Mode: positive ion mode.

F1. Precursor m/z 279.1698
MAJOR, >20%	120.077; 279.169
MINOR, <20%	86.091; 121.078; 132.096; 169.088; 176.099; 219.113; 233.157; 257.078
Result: C15H23N2O3+; most likely C15H22N2O3 as [M+H]+. No structure assigned. Class: Carboxylic acids and derivatives. Observed at 145 s.

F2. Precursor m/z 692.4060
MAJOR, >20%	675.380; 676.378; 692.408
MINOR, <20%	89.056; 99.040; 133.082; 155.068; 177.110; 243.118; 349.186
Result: Composition C30H62NO16+; not identified further. Observed at 159 s.

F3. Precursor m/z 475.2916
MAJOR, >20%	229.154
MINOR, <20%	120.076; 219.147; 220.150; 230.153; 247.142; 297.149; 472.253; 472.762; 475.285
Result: C25H39N4O5+; most likely C25H38N4O5 as [M+H]+. No structure assigned. Observed at 171 s.
Candidates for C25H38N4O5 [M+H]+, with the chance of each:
- CCC(C)C(NC(=O)C1CCCN1C(=O)C(Cc1ccccc1)NC(=O)C(N)C(C)C)C(=O)O (in silico): 12%
- CC(C)CC(NC(=O)C1CCCN1C(=O)C(Cc1ccccc1)NC(=O)C(N)C(C)C)C(=O)O (in silico): 5%
- something else: 83%

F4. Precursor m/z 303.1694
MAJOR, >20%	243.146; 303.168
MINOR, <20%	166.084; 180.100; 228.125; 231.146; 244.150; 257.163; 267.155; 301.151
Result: C17H23N2O3+; most likely C17H22N2O3 as [M+H]+. No structure assigned. Observed at 206 s.

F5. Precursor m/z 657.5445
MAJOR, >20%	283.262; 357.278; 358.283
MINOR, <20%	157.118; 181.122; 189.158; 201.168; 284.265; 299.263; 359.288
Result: C42H73O5+; most likely C42H72O5 as [M+H]+. No structure assigned. Class: Steroids and steroid derivatives. Observed at 373 s.
Candidates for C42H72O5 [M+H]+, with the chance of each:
- CCCCCCCCC=CCCCCCCCC(=O)OC1CCC2(C)C(CCC3C2CC(O)C2(C)C(C(C)CCC(=O)O)CCC32)C1: 30%
- CCCCCCCCC=CCCCCCCCC(=O)OC1CCC2(C)C(C1)CC(O)C1C2CCC2(C)C(C(C)CCC(=O)O)CCC12 (in silico): 7%
- something else: 63%

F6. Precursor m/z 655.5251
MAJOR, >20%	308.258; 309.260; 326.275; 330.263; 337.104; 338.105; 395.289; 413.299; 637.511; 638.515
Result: C37H71N2O7+; most likely C37H70N2O7 as [M+H]+. No structure assigned. Class: Carboxylic acids and derivatives. Observed at 404 s.
Candidates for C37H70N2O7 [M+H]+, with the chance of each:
- CC(C)CCCCCCCCCCCC(=O)OC(CCCCCCCCCCCC(C)C)CC(=O)NCC(=O)NC(CO)C(=O)O: 21%
- NAGlySer 15:0/17:0, CCCCCCCCCCCCCCC(=O)OC(CCCCCCCC)CCCCCCCC(=O)NCC(=O)NC(CO)C(=O)O: 7%
- something else: 72%

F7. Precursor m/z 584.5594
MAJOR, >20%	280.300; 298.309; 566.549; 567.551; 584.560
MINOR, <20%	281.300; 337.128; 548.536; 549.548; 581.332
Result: C36H74NO4+; most likely C36H73NO4 as [M+H]+. No structure assigned. Observed at 434 s.

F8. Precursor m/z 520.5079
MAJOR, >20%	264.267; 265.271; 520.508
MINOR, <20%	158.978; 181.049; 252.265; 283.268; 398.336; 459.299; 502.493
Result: Composition C34H66NO2+; not identified further. Class: Sphingolipids. Observed at 434 s.

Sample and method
Species: Homo sapiens
Acquired on: maXis
Study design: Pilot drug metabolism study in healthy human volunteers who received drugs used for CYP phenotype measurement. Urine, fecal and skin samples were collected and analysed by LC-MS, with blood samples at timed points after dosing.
Clinical group: healthy
Material: feces
Title: DrugMetabolism
